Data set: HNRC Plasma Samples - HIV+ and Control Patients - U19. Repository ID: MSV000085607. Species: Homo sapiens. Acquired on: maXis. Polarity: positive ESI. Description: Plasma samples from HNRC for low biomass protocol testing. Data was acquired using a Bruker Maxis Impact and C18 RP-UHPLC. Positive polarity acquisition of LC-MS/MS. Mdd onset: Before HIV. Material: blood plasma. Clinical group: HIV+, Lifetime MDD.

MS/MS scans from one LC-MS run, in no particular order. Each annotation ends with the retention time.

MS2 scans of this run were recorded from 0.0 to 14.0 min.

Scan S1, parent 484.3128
84.0812 = 9 <C5H10N+>, 86.0963 = 64 <C5H12N+>, 87.1003 = 6, 101.1065 = 5 <C5H13N2+>, 129.0692 = 6 <C10H9+>,
129.1017 = 29 <C6H13N2O+>, 130.0858 = 42 <C6H12NO2+>, 147.1138 = 89 <C6H15N2O2+>, 148.1173 = 8, 197.1289 = 31 <C10H17N2O2+>,
198.1333 = 8, 225.1206 = 6, 242.1867 = 6 <C12H24N3O2+>, 260.1972 = 29 <C12H26N3O3+>, 261.2018 = 4,
334.9477 = 4, 484.3136 = 100 <C23H42N5O6+ (precursor)>
Result: C23H42N5O6+; most likely C23H41N5O6 as [M+H]+. No structure assigned. Likely class: Polypeptides. tR 3.6 min.
Possible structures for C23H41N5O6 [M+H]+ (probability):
  CCC(C)C(NC(=O)C1CCC(=O)N1)C(=O)NC(CC(C)C)C(=O)NC(CCCCN)C(=O)O (in silico): 0.05
  CC(C)CC(NC(=O)C(CC(C)C)NC(=O)C1CCC(=O)N1)C(=O)NC(CCCCN)C(=O)O (in silico): 0.05
  other: 0.90

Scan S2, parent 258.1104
80.9477 = 4, 86.0973 = 26 <C5H12N+ loss of C3H9O6P>, 98.9852 = 14 <H4O4P+ loss of C8H17NO2>, 104.1070 = 82 <C5H14NO+ choline>, 124.9998 = 100 <C2H6O4P+ loss of C6H15NO2>,
126.0024 = 4, 128.9852 = 3, 130.0513 = 2, 140.0005 = 4, 143.0108 = 3,
146.9943 = 3, 159.0262 = 2, 166.0630 = 12 <C5H13NO3P+ (*P(=O)([O-])OCC[N+](C)(C)C)>, 169.0350 = 2, 175.0297 = 5,
184.0724 = 53, 185.0728 = 3, 239.0654 = 3, 240.0978 = 2, 258.1084 = 5 <C8H21NO6P+ (precursor)>
Result: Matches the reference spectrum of Glycero-3-phosphocholine. Formula C8H20NO6P, ion [M+H]+, structure C(C[N+](C)(C)C)OP(=O)([O-])OCC(O)CO. tR 0.3 min.

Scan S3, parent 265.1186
84.0447 = 53 <C4H6NO+ loss of C9H11NO3>, 85.0474 = 4, 91.0549 = 44 <C7H7+ benzyl/tropylium>, 92.0574 = 4, 129.0675 = 8,
130.0505 = 100 <C5H8NO3+ (*C(CCC(N)=O)C(=O)O)>, 131.0005 = 6, 131.0515 = 8, 136.0764 = 16 <C8H10NO+ (*NC(=O)Cc1ccccc1)>, 147.0757 = 14 <C5H11N2O3+ (*NC(CCC(N)=O)C(=O)O)>
Result: Level 2: Phenylacetylglutamine | C13H16N2O4 | [M+H]+ | NC(=O)CCC(NC(=O)Cc1ccccc1)C(=O)O. tR 2.3 min.

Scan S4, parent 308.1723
107.0618 = 6, 110.0717 = 100 <C5H8N3+ loss of C9H14N2O3>, 121.0401 = 11 <C6H5N2O+ loss of C8H17N3O2>, 138.0677 = 11 <C8H10O2+•>, 143.0454 = 5 <C5H7N2O3+ loss of C9H15N3>,
149.0953 = 7, 153.1058 = 8, 166.0639 = 8, 178.1347 = 51 <C10H16N3+ loss of C4H6N2O3>, 179.1377 = 6,
180.1116 = 10, 192.0785 = 7, 206.1303 = 12, 223.1546 = 18 <C11H19N4O+ loss of C3H3NO2>, 233.1434 = 15,
245.1392 = 16 <C13H17N4O+ loss of CH5NO2>, 251.1513 = 31 <C12H19N4O2+ loss of C2H3NO>, 262.1619 = 8, 290.1619 = 41 <C14H20N5O2+ loss of H2O>, 291.1638 = 8
Result: C14H22N5O3+; most likely C14H21N5O3 as [M+H]+. No structure assigned. tR 3.2 min.
Possible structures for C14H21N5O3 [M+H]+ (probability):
  CC(C)CC1NC(=O)CNC(=O)C(Cc2cnc[nH]2)NC1=O (in silico): 0.11
  CC(C)CC1NC(=O)C(Cc2cnc[nH]2)NC(=O)CNC1=O (in silico): 0.09
  other: 0.80

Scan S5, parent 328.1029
110.0603 = 22 <C6H8NO+>, 113.0239 = 3, 141.0187 = 4 <C6H5O4+ loss of C8H13NO4>, 152.0706 = 100 <C8H10NO2+ loss of C6H8O6>, 153.0738 = 10
Result: Acetaminophen glucuronide, CC(=O)Nc1ccc(OC2OC(C(=O)O)C(O)C(O)C2O)cc1 or a close isomer (C14H17NO8, [M+H]+). Likely class: Organooxygen compounds. tR 0.4 min.
Possible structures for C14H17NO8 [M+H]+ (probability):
  Acetaminophen glucuronide, CC(=O)Nc1ccc(OC2OC(C(=O)O)C(O)C(O)C2O)cc1: 0.91
  other: 0.09

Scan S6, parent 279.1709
86.0965 = 50 <C5H12N+ loss of C10H11NO3>, 87.0992 = 8, 93.0720 = 4, 103.0543 = 11 <C8H7+ loss of C7H16N2O3>, 110.0716 = 5,
120.0372 = 3, 120.0811 = 100 <C8H10N+ loss of C7H13NO3>, 121.0837 = 11, 130.0663 = 4, 166.0856 = 10 <C9H12NO2+ loss of C6H11NO>
Result: [M+H]+ of H-Leu-Phe-OH (C15H22N2O3); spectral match. CC(C)CC(N)C(=O)NC(Cc1ccccc1)C(=O)O Stereochemistry is not determined. tR 3.6 min.

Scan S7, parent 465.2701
72.0807 = 4 <C4H10N+>, 103.0574 = 3, 120.0807 = 100 <C8H10N+>, 121.0853 = 11, 159.1141 = 6,
162.0915 = 10 <C10H12NO+>, 169.1001 = 6, 170.0992 = 3, 187.1053 = 10, 189.1039 = 5,
207.1128 = 46 <C11H15N2O2+>, 208.1152 = 10, 217.0959 = 3, 235.1097 = 15, 236.1097 = 6,
279.1721 = 18, 280.1700 = 3, 316.1653 = 3
Result: C23H37N4O6+; most likely C23H36N4O6 as [M+H]+. No structure assigned. tR 4.1 min.
Possible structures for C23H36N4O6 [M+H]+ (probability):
  CC(C)CC(NC(=O)C(Cc1ccccc1)NC(=O)C(CO)NC(=O)C(N)C(C)C)C(=O)O (in silico): 0.11
  CCC(C)C(NC(=O)C(Cc1ccccc1)NC(=O)C(CO)NC(=O)C(N)C(C)C)C(=O)O (in silico): 0.05
  other: 0.84

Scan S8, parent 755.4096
126.0552 = 6 <C6H8NO2+>, 147.1151 = 5, 169.1346 = 34 <C9H17N2O+>, 197.1283 = 15 <C10H17N2O2+>, 227.1006 = 10,
294.1824 = 6 <C15H24N3O3+>, 324.1573 = 4 <C16H18N7O+>, 333.1948 = 18, 334.1964 = 4, 423.2291 = 10 <C25H31N2O4+>,
424.2287 = 5, 510.2332 = 4, 528.2433 = 5 <C21H34N7O9+>, 559.2872 = 11 <C27H39N6O7+ loss of C10H16N2O2>, 581.3074 = 5 <C30H41N6O6+ loss of C7H14N2O3>,
609.3016 = 6 <C26H41N8O9+ loss of C11H14>, 638.3289 = 5 <C32H44N7O7+ loss of C5H11NO2>, 656.3421 = 53 <C32H46N7O8+ loss of C5H9NO>, 657.3470 = 20, 658.3526 = 6,
737.3943 = 7, 755.4062 = 100 <C37H55N8O9+ (precursor)>
Result: C37H55N8O9+; most likely C37H54N8O9 as [M+H]+. No structure assigned. tR 3.3 min.
